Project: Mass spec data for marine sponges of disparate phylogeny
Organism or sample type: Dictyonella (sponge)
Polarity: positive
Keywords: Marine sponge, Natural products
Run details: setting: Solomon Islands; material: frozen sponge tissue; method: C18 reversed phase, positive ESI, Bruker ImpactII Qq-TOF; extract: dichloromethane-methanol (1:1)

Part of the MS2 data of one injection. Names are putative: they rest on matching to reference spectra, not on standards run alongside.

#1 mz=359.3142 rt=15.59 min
71.0854:15(C5H11+) 81.0695:15(C6H9+) 85.1009:20(C6H13+)
95.0851:35(C7H11+) 97.1008:16(C7H13+) 109.1006:22(C8H13+)
267.2673:86(C18H35O+ (C3H8O3 lost)) 268.2709:15 341.3042:100(C21H41O3+ (H2O lost))
342.3078:24
ID: Tentative: MG 18:0 (C21H42O4, [M+H]+). (monoacylglycerol)

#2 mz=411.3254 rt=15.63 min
69.0697:7(C5H9+) 83.0849:6(C6H11+) 109.1009:6(C8H13+)
173.0951:46(C12H13O+) 175.1108:8(C12H15O+) 191.1058:37(C12H15O2+)
213.1260:4(C15H17O+) 227.1426:5(C16H19O+) 395.3301:11
411.3248:100(C28H43O2+ (precursor))
ID: Ion C28H43O2+, likely [M+H]+ of C28H42O2; structure open. Likely class: Steroids and steroid derivatives. Estimated probability 0.92.
Chance of each structure: C=C(CCC(C)C1CCC2C3=C(CCC21C)C1(C)CCC(O)CC1=CC3=O)C(C)C as [M+H]+ (in silico): 0.18; Ergosterol peroxide, CC(C)C(C)C=CC(C)C1CCC2C1(C)CCC1C23C=CC2(CC(O)CCC12C)OO3 as [M+H-H2O]+: 0.13; something else: 0.69

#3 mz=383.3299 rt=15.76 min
157.1004:26(C12H13+) 171.1156:14(C13H15+) 183.1159:15(C14H15+)
197.1317:18(C15H17+) 211.1474:23(C16H19+) 225.1628:13(C17H21+)
365.3194:53(C27H41+ (H2O lost)) 366.3232:14 381.2971:20
383.3299:100(C27H43O+ (precursor))
ID: Composition C27H43O+; not identified further. Estimated probability 1.00.
Chance of each structure: CC(C)CCCC(C)C1CC=C2C3=C(CCC21C)C1(C)CCC(O)CC1=CC3 as [M+H]+: 0.08; CC(C)CCCC(C)C1CCC2C3C(O)C=C4CC(O)CCC4(C)C3CC(O)C12C as [M+H-2H2O]+: 0.06; something else: 0.86

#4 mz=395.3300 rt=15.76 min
69.0696:25(C5H9+) 83.0853:21(C6H11+) 125.1318:42(C9H17+)
211.1472:14(C16H19+) 251.1782:21(C19H23+) 269.1888:16(C19H25O+)
311.2359:15(C22H31O+ (C6H12 lost)) 375.3040:19 377.3187:24(C28H41+ (H2O lost))
395.3296:100(C28H43O+ (precursor))
ID: Composition C28H43O+; not identified further. Likely class: Steroids and steroid derivatives. Estimated probability 1.00.

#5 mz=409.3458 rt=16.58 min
69.0698:13(C5H9+) 81.0695:15(C6H9+) 83.0852:100(C6H11+)
97.1009:18(C7H13+) 139.1475:28(C10H19+) 157.1007:12(C12H13+)
211.1477:15(C16H19+) 251.1788:16(C19H23+) 391.3351:19(C29H43+ (H2O lost))
409.3460:100(C29H45O+ (precursor))
ID: Composition C29H45O+; not identified further. Estimated probability 0.99.

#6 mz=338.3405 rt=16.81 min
69.0698:4(C5H9+) 83.0854:9(C6H11+) 95.0852:6(C7H11+)
97.1010:8(C7H13+) 100.0754:4(C5H10NO+) 114.0909:4(C6H12NO+)
303.3038:7(C22H39+ (H2O + NH3 lost)) 321.3148:19(C22H41O+ (NH3 lost)) 322.3181:4
338.3411:100(C22H44NO+ (precursor))
ID: Composition C22H44NO+; not identified further. Estimated probability 1.00.

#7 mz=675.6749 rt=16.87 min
83.0852:8(C6H11+) 95.0851:7(C7H11+) 97.1008:13(C7H13+)
111.1163:8(C8H15+) 114.0908:8(C6H12NO+) 135.1160:8(C10H15+)
303.3040:10(C22H39+) 321.3145:17(C22H41O+) 338.3423:100(C22H44NO+)
339.3442:63
ID: Composition C44H87N2O2+; not identified further. Estimated probability 0.99.

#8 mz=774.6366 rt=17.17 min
86.0962:2 104.1065:4 124.9994:3
168.0779:19(C5H15NO3P+) 184.0726:100 185.0763:5
772.6209:2 774.6376:10(C44H89NO7P+ (precursor))
ID: Lipid: PC O-36:1 (C44H88NO7P, [M+H]+).

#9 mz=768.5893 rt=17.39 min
86.0963:3 104.1066:3 124.9992:3
168.0777:12(C5H15NO3P+) 184.0727:100 185.0759:6
768.5892:15(C44H83NO7P+ (precursor))
ID: Lipid: PC O-36:4 (C44H82NO7P, [M+H]+).

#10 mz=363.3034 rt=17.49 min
69.0698:20(C5H9+) 81.0695:16(C6H9+) 111.1165:18(C8H15+)
157.1007:9(C12H13+) 183.1161:9(C14H15+) 237.1632:14(C18H21+)
251.1782:25(C19H23+) 252.1857:27(C19H24+•) 253.1933:13(C19H25+)
363.3038:100(C27H39+ (precursor))
ID: Composition C27H39+; not identified further. Likely class: Steroids and steroid derivatives. Estimated probability 0.95.

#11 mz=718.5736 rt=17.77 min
86.0963:3 95.0852:3 109.1008:3
124.9991:3 168.0784:3 184.0726:100
185.0759:5 579.5345:14(C37H71O4+) 580.5382:4
718.5740:15(C40H81NO7P+ (precursor))
ID: Lipid: PC O-32:1 (C40H80NO7P, [M+H]+). Sum composition; the individual chains are not resolved.

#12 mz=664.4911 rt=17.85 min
86.0960:4(C5H12N+) 104.1069:2 124.9994:5(C2H6O4P+)
184.0726:100 185.0759:6 664.4915:33(C35H71NO8P+ (precursor))
ID: Level 3: PC 27:0 | C35H70NO8P | [M+H]+.

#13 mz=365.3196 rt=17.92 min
69.0703:25(C5H9+) 81.0697:23(C6H9+) 95.0857:17(C7H11+)
111.1165:50(C8H15+) 145.1003:28(C11H13+) 157.1008:43(C12H13+)
159.1168:40(C12H15+) 253.1948:23(C19H25+) 363.3045:40
365.3199:100(C27H41+ (precursor))
ID: Composition C27H41+; not identified further. Likely class: Steroids and steroid derivatives. Estimated probability 0.94.

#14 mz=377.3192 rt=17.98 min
69.0698:12(C5H9+) 81.0696:9(C6H9+) 83.0854:8(C6H11+)
125.1322:13(C9H17+) 157.1002:7(C12H13+) 183.1157:7(C14H15+)
251.1792:16(C19H23+) 252.1861:9(C19H24+•) 253.1939:13(C19H25+)
377.3197:100(C28H41+ (precursor))
ID: Composition C28H41+; not identified further. Likely class: Steroids and steroid derivatives. Estimated probability 1.00.

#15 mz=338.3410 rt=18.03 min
69.0696:6(C5H9+) 81.0696:5(C6H9+) 83.0854:9(C6H11+)
95.0854:7(C7H11+) 97.1006:10(C7H13+) 114.0909:5(C6H12NO+)
135.1155:6(C10H15+) 303.3047:7(C22H39+ (H2O + NH3 lost)) 321.3142:18(C22H41O+ (NH3 lost))
338.3411:100(C22H44NO+ (precursor))
ID: [M+H]+ of FA 22:1 amide, C22H43NO. Estimated probability 0.93.

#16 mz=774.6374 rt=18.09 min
86.0962:4(C5H12N+) 104.1067:26(C5H14NO+) 124.9992:4
168.0779:16(C5H15NO3P+) 184.0727:100 185.0756:5
482.3611:19(C24H53NO6P+) 483.3637:4 774.6376:6(C44H89NO7P+ (precursor))
ID: Lipid: PC O-36:1 (C44H88NO7P, [M+H]+).

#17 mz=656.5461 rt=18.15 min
144.1011:6(C7H14NO2+) 162.1117:3 236.1488:48(C10H22NO5+)
237.1522:5 428.3372:17(C24H46NO5+) 429.3416:5
446.3481:80(C24H48NO6+) 447.3509:17 448.3532:4
656.5463:100(C38H74NO7+ (precursor))
ID: Level 3: DGTS 28:0 | C38H73NO7 | [M+H]+.

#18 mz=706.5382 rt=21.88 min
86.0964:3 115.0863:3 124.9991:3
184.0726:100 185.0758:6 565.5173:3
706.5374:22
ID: Lipid: PC 30:0 (C38H76NO8P, [M+H]+).

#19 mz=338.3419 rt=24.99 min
83.0859:10(C6H11+) 95.0859:9(C7H11+) 97.1012:11(C7H13+)
107.0859:6(C8H11+) 114.0910:6(C6H12NO+) 126.0551:9
303.3044:9(C22H39+ (H2O + NH3 lost)) 321.3153:19(C22H41O+ (NH3 lost)) 322.3183:6
338.3419:100(C22H44NO+ (precursor))
ID: Ion C22H44NO+, likely [M+H]+ of C22H43NO; structure open. Likely class: Fatty Acyls. Estimated probability 0.92.
